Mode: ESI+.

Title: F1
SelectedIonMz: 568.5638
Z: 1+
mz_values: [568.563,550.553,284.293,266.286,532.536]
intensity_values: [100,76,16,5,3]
Composition C36H74NO3+; not identified further. Estimated probability 1.00. RT = 422 s.
Peak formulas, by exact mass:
266.286 = C18H36N+
550.553 = C36H72NO2+ (loss of H2O)
568.563 = C36H74NO3+ (precursor)

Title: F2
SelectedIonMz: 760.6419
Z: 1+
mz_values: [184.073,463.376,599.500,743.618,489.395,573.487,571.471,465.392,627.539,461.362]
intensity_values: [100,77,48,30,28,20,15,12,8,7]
[M+NH4]+ of TG 44:4, C47H82O6 (rule-based lipid annotation). RT = 543 s.
Peak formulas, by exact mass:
461.362 = C29H49O4+
463.376 = C29H51O4+
465.392 = C29H53O4+
489.395 = C31H53O4+
571.471 = C37H63O4+
573.487 = C37H65O4+
599.500 = C39H67O4+
743.618 = C47H83O6+ (loss of NH3)

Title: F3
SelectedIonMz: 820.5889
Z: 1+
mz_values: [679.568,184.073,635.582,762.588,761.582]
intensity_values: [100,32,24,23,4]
Composition C47H83NO8P+; not identified further. Likely class: Glycerophospholipids. Estimated probability 0.94. RT = 429 s.
Peak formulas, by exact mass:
184.073 = C5H15NO4P+
679.568 = C45H75O4+
761.582 = C46H82O6P+ (loss of CHNO2)

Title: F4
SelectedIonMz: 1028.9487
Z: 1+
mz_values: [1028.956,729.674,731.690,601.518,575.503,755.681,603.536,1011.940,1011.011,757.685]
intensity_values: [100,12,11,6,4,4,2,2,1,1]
Composition C66H126NO6+; not identified further. Estimated probability 0.99. RT = 706 s.
Peak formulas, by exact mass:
575.503 = C37H67O4+
601.518 = C39H69O4+
603.536 = C39H71O4+
729.674 = C48H89O4+
731.690 = C48H91O4+
755.681 = C49H89NO4+•
1028.956 = C66H126NO6+ (precursor)

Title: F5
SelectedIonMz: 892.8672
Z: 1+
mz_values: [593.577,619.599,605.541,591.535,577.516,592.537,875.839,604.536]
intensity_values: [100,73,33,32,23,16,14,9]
Composition C57H114NO5+; not identified further. Estimated probability 0.94. RT = 690 s.
Peak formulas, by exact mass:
619.599 = C41H79O3+
875.839 = C57H111O5+ (loss of NH3)

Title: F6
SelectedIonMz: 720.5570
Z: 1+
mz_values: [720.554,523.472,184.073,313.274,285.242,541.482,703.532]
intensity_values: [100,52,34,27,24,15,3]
MGDG 14:0_16:0, C39H74O10, [M+NH4]+; monogalactosyldiacylglycerol by its class-specific fragments. The spectrum gives chain length, not branching or attachment site. RT = 390 s.
Peak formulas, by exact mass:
285.242 = C17H33O3+
313.274 = C19H37O3+
523.472 = C33H63O4+
541.482 = C33H65O5+
703.532 = C39H75O10+ (loss of NH3)
720.554 = C39H78NO10+ (precursor)

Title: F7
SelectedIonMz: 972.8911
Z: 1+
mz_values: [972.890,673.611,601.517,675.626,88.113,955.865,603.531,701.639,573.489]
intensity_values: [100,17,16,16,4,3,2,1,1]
Composition C62H118NO6+; not identified further. Likely class: Glycerolipids. Estimated probability 1.00. RT = 676 s.
Peak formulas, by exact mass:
573.489 = C37H65O4+
601.517 = C39H69O4+
673.611 = C44H81O4+
675.626 = C44H83O4+
955.865 = C62H115O6+ (loss of NH3)
972.890 = C62H118NO6+ (precursor)

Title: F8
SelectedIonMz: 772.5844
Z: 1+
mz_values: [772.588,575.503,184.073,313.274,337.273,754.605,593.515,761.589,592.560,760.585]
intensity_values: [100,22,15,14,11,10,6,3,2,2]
The ion is best explained as C43H83NO8P+. RT = 406 s.
Peak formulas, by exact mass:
184.073 = C5H15NO4P+
313.274 = C19H37O3+
337.273 = C21H37O3+
575.503 = C37H67O4+
593.515 = C37H69O5+
772.588 = C43H83NO8P+ (precursor)

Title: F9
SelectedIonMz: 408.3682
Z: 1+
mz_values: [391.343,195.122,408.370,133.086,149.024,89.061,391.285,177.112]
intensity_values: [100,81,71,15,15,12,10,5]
Ion C22H50NO5+, likely [M+NH4]+ of C22H46O5; structure open. Estimated probability 0.96. RT = 164 s.
Possible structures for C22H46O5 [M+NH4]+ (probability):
0.50 2-[2-[2-(2-tetradecoxyethoxy)ethoxy]ethoxy]ethanol, CCCCCCCCCCCCCCOCCOCCOCCOCCO
0.50 other
Peak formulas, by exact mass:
195.122 = C8H19O5+
391.343 = C22H47O5+ (loss of NH3)
408.370 = C22H50NO5+ (precursor)

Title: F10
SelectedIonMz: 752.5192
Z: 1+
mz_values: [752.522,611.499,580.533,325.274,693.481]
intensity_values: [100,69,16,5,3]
Level 3: PE 37:5 | C42H74NO8P | [M+H]+. RT = 377 s.
Peak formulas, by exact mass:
325.274 = C20H37O3+
752.522 = C42H75NO8P+ (precursor)

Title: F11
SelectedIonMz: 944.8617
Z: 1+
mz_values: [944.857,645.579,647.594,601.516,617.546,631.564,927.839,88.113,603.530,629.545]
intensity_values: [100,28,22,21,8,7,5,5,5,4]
Composition C60H114NO6+; not identified further. Estimated probability 0.99. RT = 660 s.
Peak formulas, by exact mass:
601.516 = C39H69O4+
631.564 = C41H75O4+
645.579 = C42H77O4+
647.594 = C42H79O4+
927.839 = C60H111O6+ (loss of NH3)
944.857 = C60H114NO6+ (precursor)

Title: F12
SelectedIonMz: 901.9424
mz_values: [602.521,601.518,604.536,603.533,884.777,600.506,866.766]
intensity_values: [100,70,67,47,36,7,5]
No annotation. RT = 654 s

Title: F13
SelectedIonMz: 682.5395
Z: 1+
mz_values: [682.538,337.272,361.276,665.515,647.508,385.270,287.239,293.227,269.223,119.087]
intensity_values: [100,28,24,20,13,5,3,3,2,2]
Composition C43H72NO5+; not identified further. Estimated probability 1.00. RT = 430 s.
Peak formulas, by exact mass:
293.227 = C22H29+
337.272 = C21H37O3+
361.276 = C26H35N+•
665.515 = C43H69O5+ (loss of NH3)
682.538 = C43H72NO5+ (precursor)

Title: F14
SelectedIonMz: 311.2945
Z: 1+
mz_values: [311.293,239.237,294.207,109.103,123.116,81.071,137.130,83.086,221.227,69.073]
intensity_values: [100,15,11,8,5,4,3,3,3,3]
Composition C20H39O2+; not identified further. Estimated probability 0.94. RT = 237 s.
Possible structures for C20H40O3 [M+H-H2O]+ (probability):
0.08 3-hydroxybutyl hexadecanoate, CCCCCCCCCCCCCCCC(=O)OCCC(C)O
0.06 2-hydroxybutyl hexadecanoate, CCCCCCCCCCCCCCCC(=O)OCC(O)CC
0.86 other
Peak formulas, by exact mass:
81.071 = C6H9+
83.086 = C6H11+
123.116 = C9H15+
221.227 = C16H29+ (loss of C4H10O2)
239.237 = C16H31O+ (loss of C4H8O)
311.293 = C20H39O2+ (precursor)

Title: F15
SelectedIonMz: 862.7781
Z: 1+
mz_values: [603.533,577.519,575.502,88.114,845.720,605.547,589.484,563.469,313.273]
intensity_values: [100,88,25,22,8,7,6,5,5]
Ion C54H104NO6+, likely [M+NH4]+ of C54H100O6; structure open. Estimated probability 0.94. RT = 594 s.
Peak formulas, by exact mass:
313.273 = C19H37O3+
563.469 = C35H63O5+
575.502 = C37H67O4+
577.519 = C37H69O4+
603.533 = C39H71O4+
605.547 = C39H73O4+

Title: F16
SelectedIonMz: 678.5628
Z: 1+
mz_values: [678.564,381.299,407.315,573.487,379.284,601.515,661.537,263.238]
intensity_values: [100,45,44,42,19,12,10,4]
Ion formula probably C41H76NO6+. RT = 488 s.
Peak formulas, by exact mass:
263.238 = C18H31O+
379.284 = C23H39O4+
381.299 = C23H41O4+
407.315 = C25H43O4+
573.487 = C37H65O4+
661.537 = C41H73O6+ (loss of NH3)
678.564 = C41H76NO6+ (precursor)

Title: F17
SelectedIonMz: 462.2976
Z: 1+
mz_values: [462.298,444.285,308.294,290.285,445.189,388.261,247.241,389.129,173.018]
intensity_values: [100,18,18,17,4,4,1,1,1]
Formula C23H44NO6P ([M+H]+), rings plus double bonds: 3. No structure assigned. RT = 99 s.
Peak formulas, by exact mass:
247.241 = C18H31+
290.285 = C20H36N+
308.294 = C20H38NO+
388.261 = C20H39NO4P+ (loss of C3H6O2)
444.285 = C23H43NO5P+ (loss of H2O)
462.298 = C23H45NO6P+ (precursor)

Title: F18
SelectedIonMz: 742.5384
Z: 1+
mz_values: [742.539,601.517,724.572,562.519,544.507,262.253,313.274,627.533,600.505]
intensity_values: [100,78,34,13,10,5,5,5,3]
Lipid: PE 36:3 (C41H76NO8P, [M+H]+). Only the total of carbons and double bonds is known. RT = 362 s.
Peak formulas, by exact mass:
262.253 = C18H32N+
313.274 = C19H37O3+
544.507 = C36H66NO2+
562.519 = C36H68NO3+
601.517 = C39H69O4+
742.539 = C41H77NO8P+ (precursor)

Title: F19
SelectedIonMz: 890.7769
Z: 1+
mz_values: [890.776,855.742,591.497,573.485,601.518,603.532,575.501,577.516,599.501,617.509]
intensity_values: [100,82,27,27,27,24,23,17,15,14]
Ion formula probably C55H104NO7+. RT = 560 s.
Peak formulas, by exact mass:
573.485 = C37H65O4+
575.501 = C37H67O4+
577.516 = C37H69O4+
591.497 = C37H67O5+
601.518 = C39H69O4+
603.532 = C39H71O4+
855.742 = C55H99O6+ (loss of H2O + NH3)
890.776 = C55H104NO7+ (precursor)

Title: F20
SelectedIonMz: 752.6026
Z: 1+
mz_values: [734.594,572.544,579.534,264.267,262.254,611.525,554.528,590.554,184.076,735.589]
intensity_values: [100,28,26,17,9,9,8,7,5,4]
Ion C44H82NO8+, likely [M+H]+ of C44H81NO8; structure open. Likely class: Sphingolipids. Estimated probability 0.95. RT = 388 s.
Peak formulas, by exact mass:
184.076 = C12H10NO+
262.254 = C18H32N+
264.267 = C18H34N+
554.528 = C38H68NO+
579.534 = C37H71O4+
590.554 = C38H72NO3+
611.525 = C37H71O6+
734.594 = C44H80NO7+ (loss of H2O)

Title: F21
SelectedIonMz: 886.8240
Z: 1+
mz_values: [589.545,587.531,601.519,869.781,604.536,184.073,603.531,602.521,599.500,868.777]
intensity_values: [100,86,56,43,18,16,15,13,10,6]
Composition C57H108NO5+; not identified further. Likely class: Glycerolipids. Estimated probability 0.98. RT = 645 s.
Peak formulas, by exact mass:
184.073 = C9H12O4+•
589.545 = C38H71NO3+•
601.519 = C39H69O4+
603.531 = C39H71O4+

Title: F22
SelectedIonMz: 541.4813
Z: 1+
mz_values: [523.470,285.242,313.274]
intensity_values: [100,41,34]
Ion C33H65O5+, likely [M+H]+ of C33H64O5; structure open. Estimated probability 1.00. RT = 390 s.
Peak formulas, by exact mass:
285.242 = C17H33O3+
313.274 = C19H37O3+
523.470 = C33H63O4+ (loss of H2O)

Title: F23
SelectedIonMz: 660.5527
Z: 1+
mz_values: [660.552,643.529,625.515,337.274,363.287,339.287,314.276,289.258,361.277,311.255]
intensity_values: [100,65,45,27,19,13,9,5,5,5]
Fragments are those of a diacylglycerol. Mass fits DG 38:5, C41H70O5, as [M+NH4]+. RT = 450 s.
Peak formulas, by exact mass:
337.274 = C21H37O3+
339.287 = C21H39O3+
363.287 = C23H39O3+
625.515 = C41H69O4+ (loss of H2O + NH3)
643.529 = C41H71O5+ (loss of NH3)
660.552 = C41H74NO5+ (precursor)

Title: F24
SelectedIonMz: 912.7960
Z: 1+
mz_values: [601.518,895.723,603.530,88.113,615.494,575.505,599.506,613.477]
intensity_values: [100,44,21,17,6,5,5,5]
Precursor ion composition C58H106NO6+; no structure assigned. RT = 590 s.
Peak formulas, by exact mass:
575.505 = C37H67O4+
599.506 = C39H67O4+
601.518 = C39H69O4+

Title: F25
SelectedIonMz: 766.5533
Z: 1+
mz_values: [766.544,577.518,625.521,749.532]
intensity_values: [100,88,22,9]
Formula only (level 4): ion C40H81NO10P+; adduct uncertain. RT = 353 s.
Peak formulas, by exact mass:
577.518 = C37H69O4+
749.532 = C40H78O10P+ (loss of NH3)

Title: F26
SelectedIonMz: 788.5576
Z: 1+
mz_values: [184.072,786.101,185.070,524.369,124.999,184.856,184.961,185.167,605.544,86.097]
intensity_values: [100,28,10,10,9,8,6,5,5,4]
Level 3: PC O-38:8 | C46H78NO7P | [M+H]+. RT = 456 s.
Peak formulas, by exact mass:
86.097 = C5H12N+
124.999 = C2H6O4P+
524.369 = C26H55NO7P+

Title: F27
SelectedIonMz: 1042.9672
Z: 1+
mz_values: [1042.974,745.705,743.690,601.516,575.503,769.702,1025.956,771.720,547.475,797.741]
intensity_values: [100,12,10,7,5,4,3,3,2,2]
Ion formula probably C67H128NO6+. RT = 719 s.
Peak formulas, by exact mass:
575.503 = C37H67O4+
601.516 = C39H69O4+
743.690 = C49H91O4+
745.705 = C49H93O4+
769.702 = C51H93O4+
771.720 = C51H95O4+
797.741 = C53H97O4+
1042.974 = C67H128NO6+ (precursor)

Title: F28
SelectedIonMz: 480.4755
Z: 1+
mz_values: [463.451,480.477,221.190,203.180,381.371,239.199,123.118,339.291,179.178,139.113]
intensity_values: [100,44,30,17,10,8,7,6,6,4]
Formula only (level 4): ion C31H62NO2+; adduct uncertain. RT = 521 s.
Peak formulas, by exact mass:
203.180 = C15H23+
221.190 = C15H25O+
239.199 = C15H27O2+
381.371 = C25H49O2+ (loss of C6H13N)
463.451 = C31H59O2+ (loss of NH3)
480.477 = C31H62NO2+ (precursor)

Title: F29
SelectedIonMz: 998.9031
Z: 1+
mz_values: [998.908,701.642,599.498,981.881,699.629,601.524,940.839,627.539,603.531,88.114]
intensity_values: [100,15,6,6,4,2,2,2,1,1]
Level 3: TG 61:4 | C64H116O6 | [M+NH4]+. RT = 678 s.
Peak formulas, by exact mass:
603.531 = C39H71O4+
699.629 = C46H83O4+
701.642 = C46H85O4+
981.881 = C64H117O6+ (loss of NH3)
998.908 = C64H120NO6+ (precursor)

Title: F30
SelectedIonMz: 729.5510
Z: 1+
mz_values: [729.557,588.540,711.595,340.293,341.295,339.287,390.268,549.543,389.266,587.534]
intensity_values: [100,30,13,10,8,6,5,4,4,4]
Composition C40H78N2O7P+; not identified further. This ion alone may not settle the call. Estimated probability 0.92. RT = 419 s.
Peak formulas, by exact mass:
339.287 = C21H39O3+
729.557 = C40H78N2O7P+ (precursor)

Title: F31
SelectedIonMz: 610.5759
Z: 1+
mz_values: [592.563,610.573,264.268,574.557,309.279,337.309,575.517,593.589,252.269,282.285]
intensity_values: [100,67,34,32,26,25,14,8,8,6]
C38H76NO4+ fits the precursor and fragments; [M+H]+ of C38H75NO4. Structure not assigned. RT = 568 s.
Peak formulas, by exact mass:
252.269 = C17H34N+
264.268 = C18H34N+
309.279 = C20H37O2+
337.309 = C22H41O2+
574.557 = C38H72NO2+ (loss of 2 H2O)
592.563 = C38H74NO3+ (loss of H2O)
610.573 = C38H76NO4+ (precursor)

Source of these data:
Organism or sample type: Mus musculus
Study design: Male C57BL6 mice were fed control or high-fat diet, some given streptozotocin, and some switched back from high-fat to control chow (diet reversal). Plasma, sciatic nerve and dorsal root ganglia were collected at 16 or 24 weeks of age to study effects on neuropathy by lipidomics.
Time: 24 weeks of age
Treatment: high-fat diet
Strain: C57BL/6
Material: sciatic nerve
Study: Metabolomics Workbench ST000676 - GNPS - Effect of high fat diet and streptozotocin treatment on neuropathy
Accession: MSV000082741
